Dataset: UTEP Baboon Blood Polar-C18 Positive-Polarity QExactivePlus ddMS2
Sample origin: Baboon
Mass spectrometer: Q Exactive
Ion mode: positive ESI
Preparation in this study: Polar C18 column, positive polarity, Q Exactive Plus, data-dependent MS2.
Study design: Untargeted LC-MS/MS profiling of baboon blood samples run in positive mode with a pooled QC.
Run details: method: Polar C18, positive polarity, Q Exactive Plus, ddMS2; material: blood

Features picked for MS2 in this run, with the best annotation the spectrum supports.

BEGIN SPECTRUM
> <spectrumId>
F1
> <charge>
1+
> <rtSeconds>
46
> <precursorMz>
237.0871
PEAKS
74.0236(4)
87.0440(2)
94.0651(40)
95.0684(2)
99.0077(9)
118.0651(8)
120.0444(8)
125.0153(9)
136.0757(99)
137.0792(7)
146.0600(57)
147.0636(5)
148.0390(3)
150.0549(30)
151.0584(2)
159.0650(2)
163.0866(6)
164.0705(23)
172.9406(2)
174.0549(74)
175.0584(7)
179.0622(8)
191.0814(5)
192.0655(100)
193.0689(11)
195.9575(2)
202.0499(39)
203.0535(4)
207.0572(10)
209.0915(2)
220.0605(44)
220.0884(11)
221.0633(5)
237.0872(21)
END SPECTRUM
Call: Main product ions: 220.0605 C11H10NO4+, 192.0655 C10H10NO3+, 174.0549 C10H8NO2+, 146.0600 C9H8NO+, 136.0757 C8H10NO+, 94.0651 C6H8N+. Neutral formula C11H12N2O4 ([M+H]+); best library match Formylkynurenine, SMILES c1cccc(NC=O)c1C(=O)CC(N)C(=O)O.

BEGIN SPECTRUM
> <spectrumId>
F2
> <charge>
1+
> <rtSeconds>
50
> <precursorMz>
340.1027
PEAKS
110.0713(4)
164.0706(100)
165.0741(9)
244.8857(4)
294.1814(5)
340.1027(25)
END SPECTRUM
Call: Likely formula C15H17NO8 ([M+H]+, ion C15H18NO8+).
Candidates for C15H17NO8 [M+H]+, with the chance of each: O=C1CCc2cc(OC3OC(C(=O)O)C(O)C(O)C3O)ccc2N1: 14%; C=CC(=O)Nc1ccc(OC2OC(C(=O)O)C(O)C(O)C2O)cc1: 4%; 5-Hydroxy-6-methoxyindole glucuronide, COc1cc2[nH]ccc2cc1OC1OC(C(=O)O)C(O)C(O)C1O: 4%; none of these: 78%

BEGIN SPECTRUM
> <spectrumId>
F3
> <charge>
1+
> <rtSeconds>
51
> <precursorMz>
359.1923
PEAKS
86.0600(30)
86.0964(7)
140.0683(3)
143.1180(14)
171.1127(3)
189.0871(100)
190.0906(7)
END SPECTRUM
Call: Fragment formulas: 189.0871 C7H13N2O4+, 143.1180 C7H15N2O+, 86.0964 C5H12N+, 86.0600 C4H8NO+. Likely formula C15H26N4O6 ([M+H]+, ion C15H27N4O6+). Class: Carboxylic acids and derivatives.
Candidates for C15H26N4O6 [M+H]+, with the chance of each: CC(C)CC(NC(=O)CN)C(=O)N1CC(O)CC1C(=O)NCC(=O)O (in silico): 10%; CCC(C)C(NC(=O)CN)C(=O)N1CC(O)CC1C(=O)NCC(=O)O (in silico): 4%; none of these: 86%

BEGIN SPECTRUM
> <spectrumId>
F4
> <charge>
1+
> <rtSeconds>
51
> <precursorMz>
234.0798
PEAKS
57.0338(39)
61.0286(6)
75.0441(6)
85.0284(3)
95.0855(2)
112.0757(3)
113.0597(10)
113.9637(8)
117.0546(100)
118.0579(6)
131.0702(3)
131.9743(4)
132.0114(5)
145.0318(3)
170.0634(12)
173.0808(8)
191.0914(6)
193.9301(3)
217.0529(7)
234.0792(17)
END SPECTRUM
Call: Peaks explained: 170.0634 C8H12NOS+, 117.0546 C5H9O3+, 57.0338 C3H5O+. Ion formula probably C9H16NO4S+.

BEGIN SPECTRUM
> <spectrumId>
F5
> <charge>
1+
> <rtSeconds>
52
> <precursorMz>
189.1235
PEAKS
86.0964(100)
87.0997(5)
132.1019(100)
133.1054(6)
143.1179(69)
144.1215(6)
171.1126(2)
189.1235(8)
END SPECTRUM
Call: Likely formula C8H16N2O3 ([M+H]+, ion C8H17N2O3+).
Candidates for C8H16N2O3 [M+H]+, with the chance of each: Gly-Ile, CCC(C)C(NC(=O)CN)C(=O)O: 15%; Gly-Leu, CC(C)CC(NC(=O)CN)C(=O)O: 12%; none of these: 73%

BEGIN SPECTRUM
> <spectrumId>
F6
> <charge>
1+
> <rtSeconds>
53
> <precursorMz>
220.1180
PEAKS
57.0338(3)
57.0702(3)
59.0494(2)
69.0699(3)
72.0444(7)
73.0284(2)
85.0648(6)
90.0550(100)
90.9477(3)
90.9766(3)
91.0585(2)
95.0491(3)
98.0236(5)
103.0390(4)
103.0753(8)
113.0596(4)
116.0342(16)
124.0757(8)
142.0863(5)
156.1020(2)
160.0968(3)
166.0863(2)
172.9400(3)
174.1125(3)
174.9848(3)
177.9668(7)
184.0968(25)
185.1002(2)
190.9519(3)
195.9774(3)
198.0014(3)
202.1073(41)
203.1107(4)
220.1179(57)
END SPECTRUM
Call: Neutral losses: H2O (water) to 202.1073, H4O2 (two waters) to 184.0968. C9H17NO5, seen as [M+H]+. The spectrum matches pantothenic acid, CC(C)(CO)C(O)C(=O)NCCC(=O)O (MSI level 2).

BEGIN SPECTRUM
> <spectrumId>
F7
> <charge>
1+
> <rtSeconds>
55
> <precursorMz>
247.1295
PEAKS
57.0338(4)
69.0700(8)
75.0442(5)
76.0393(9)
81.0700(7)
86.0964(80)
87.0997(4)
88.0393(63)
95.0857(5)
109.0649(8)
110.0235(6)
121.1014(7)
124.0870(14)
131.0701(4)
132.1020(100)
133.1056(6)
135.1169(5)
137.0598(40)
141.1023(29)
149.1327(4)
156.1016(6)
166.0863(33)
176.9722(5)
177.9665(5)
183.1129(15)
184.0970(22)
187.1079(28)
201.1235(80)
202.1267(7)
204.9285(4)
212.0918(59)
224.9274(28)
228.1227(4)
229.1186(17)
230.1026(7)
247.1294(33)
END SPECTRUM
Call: Main product ions: 201.1235 C9H17N2O3+, 132.1020 C6H14NO2+, 86.0964 C5H12N+. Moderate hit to aspartylleucine, CC(C)CC(NC(=O)C(N)CC(=O)O)C(=O)O; C10H18N2O5 as [M+H]+. The formula is firmer than the structure.

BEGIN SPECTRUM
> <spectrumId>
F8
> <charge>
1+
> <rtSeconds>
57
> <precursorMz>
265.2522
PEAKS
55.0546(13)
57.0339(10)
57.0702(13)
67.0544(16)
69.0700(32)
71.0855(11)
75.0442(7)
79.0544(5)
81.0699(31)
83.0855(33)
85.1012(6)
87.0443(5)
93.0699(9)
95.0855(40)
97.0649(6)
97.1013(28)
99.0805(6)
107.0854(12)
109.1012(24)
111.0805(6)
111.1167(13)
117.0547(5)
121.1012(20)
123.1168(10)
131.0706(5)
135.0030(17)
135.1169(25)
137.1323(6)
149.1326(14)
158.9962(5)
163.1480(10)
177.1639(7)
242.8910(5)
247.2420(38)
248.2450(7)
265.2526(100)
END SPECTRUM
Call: Composition C18H33O+; not identified further. Class: Fatty Acyls.

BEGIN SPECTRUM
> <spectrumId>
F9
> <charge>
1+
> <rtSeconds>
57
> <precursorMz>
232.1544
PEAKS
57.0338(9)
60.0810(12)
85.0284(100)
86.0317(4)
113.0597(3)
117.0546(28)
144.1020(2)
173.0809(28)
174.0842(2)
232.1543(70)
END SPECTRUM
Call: The precursor loses C3H9N (trimethylamine) to 173.0809, C4H8O2 (C4H8O2) to 144.1020. Diagnostic: 85.0284 acylcarnitine marker, 60.0810 protonated trimethylamine. C11H21NO4, seen as [M+H]+: CAR 4:0.

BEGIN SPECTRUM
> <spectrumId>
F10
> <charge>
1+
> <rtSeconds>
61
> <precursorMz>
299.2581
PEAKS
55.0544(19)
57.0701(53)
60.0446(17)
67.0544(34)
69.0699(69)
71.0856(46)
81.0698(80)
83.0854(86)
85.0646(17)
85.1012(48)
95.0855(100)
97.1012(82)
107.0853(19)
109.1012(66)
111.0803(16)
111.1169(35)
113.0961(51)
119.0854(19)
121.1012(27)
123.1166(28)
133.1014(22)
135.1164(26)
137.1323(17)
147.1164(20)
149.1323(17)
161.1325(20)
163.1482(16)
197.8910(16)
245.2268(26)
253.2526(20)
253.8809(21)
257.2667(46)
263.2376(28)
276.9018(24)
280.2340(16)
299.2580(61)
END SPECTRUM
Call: Assigned ions: 109.1012 C8H13+, 97.1012 C7H13+, 95.0855 C7H11+, 83.0854 C6H11+, 81.0698 C6H9+, 69.0699 C5H9+. Composition C18H35O3+; not identified further.

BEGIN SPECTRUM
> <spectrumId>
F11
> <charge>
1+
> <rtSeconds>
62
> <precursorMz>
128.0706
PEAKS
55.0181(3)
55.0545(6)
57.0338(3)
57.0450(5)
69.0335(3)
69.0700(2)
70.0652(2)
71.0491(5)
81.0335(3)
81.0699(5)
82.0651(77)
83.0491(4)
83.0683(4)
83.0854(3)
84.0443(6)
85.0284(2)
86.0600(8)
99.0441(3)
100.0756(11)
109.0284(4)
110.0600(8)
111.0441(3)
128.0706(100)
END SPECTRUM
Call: Composition C6H10NO2+; not identified further. Class: Carboxylic acids and derivatives.

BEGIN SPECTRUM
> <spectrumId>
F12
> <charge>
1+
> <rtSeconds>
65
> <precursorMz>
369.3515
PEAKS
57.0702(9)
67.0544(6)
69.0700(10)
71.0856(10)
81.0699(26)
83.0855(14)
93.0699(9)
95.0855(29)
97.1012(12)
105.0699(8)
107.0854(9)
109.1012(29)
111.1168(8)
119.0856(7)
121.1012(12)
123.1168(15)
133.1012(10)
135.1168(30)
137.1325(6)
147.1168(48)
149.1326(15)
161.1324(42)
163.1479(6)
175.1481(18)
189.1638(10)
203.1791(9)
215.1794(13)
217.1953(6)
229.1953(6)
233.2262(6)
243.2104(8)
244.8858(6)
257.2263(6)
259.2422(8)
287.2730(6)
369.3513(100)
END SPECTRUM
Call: Composition C27H45+; not identified further.

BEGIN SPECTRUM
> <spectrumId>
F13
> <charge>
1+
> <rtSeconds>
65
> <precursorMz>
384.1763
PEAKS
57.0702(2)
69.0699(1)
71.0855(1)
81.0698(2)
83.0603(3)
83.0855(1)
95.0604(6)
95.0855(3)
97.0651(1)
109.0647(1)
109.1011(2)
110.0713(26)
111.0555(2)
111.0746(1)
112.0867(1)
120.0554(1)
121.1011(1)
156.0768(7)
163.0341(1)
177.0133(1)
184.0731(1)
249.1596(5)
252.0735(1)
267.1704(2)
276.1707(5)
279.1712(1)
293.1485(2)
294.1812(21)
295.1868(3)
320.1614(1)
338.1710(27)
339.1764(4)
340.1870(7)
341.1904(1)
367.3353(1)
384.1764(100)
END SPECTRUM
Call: Level 4: C17H25N3O7 | [M+H]+.

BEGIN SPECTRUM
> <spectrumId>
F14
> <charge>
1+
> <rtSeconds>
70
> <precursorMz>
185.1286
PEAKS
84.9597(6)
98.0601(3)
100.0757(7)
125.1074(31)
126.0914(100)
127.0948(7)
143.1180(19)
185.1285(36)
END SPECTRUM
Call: Composition C9H17N2O2+; not identified further.

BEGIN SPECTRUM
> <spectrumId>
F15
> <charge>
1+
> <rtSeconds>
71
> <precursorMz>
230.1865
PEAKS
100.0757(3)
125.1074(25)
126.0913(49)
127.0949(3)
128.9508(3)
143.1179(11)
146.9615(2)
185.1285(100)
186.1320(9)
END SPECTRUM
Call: Composition C11H24N3O2+; not identified further.

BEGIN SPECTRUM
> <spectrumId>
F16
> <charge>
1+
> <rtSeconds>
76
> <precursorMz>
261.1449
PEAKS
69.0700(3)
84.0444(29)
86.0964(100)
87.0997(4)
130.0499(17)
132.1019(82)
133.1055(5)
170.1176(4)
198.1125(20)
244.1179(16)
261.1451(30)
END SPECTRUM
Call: Main product ions: 132.1019 C6H14NO2+, 86.0964 C5H12N+, 84.0444 C4H6NO+. [M+H]+ of gamma-Glutamylleucine (C11H20N2O5); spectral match. CC(C)CC(NC(=O)CCC(N)C(=O)O)C(=O)O Regioisomers cannot be ruled out by MS2.

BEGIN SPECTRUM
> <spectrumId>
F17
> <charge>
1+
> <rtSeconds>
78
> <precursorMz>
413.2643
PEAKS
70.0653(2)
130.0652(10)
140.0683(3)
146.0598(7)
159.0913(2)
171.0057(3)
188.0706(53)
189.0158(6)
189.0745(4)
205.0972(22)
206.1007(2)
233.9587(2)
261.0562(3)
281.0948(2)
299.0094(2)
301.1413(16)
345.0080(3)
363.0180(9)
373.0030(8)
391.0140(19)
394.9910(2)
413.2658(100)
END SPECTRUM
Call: Unknown.

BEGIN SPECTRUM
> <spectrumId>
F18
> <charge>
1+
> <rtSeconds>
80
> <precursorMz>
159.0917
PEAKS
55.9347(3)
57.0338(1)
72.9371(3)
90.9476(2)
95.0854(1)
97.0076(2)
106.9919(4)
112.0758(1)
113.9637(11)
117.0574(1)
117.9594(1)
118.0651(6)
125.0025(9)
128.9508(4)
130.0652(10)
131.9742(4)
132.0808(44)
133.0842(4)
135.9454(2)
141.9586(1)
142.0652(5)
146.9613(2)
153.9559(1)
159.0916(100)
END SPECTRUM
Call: Fragments: 142.0652 C10H8N+, 132.0808 C9H10N+, 130.0652 C9H8N+, 118.0651 C8H8N+. Composition C10H11N2+; not identified further.
